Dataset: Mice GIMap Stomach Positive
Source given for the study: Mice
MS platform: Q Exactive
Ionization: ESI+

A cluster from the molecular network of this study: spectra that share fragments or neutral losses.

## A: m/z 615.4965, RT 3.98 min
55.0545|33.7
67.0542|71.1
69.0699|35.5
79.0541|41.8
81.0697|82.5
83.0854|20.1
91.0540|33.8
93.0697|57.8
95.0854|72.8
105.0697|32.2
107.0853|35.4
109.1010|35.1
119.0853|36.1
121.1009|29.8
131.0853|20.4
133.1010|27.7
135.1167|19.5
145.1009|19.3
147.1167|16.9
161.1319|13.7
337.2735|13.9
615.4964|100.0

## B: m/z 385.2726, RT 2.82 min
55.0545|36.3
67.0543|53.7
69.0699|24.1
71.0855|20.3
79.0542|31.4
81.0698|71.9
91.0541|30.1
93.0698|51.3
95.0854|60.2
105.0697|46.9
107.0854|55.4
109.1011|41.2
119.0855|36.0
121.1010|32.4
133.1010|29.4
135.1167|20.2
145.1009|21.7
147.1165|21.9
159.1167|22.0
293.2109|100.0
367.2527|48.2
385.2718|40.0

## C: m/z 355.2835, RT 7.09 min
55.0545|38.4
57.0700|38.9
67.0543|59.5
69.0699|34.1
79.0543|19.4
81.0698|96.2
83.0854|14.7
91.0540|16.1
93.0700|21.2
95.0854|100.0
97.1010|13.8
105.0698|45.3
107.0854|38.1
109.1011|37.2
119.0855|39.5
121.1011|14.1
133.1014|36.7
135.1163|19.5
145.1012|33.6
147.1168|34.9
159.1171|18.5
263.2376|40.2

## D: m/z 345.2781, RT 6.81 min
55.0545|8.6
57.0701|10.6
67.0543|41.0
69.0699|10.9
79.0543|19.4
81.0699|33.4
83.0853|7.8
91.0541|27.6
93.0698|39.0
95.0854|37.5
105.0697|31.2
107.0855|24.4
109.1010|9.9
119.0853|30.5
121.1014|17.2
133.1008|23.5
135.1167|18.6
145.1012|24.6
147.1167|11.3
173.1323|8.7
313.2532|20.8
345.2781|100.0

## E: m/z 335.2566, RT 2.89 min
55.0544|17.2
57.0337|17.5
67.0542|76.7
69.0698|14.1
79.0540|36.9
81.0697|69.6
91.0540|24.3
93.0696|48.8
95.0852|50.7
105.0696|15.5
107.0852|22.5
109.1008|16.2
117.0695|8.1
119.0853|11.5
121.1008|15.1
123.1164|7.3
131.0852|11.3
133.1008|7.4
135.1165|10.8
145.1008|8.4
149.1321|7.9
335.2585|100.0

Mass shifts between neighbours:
A = E +C18H32O2 (280.2399)
A = C +C18H28O (260.2130)
A = D +C16H30O3 (270.2184)
A = B +C14H30O2 (230.2239)

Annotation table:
A: Ion C39H67O5+, likely [M+H]+ of C39H66O5; structure open. Likely class: Glycerolipids.
E: The ion is C21H35O3+.
C: The ion is C21H39O4+.
D: Precursor ion composition C23H37O2+; no structure assigned.
B: Tentative composition C25H37O3+.
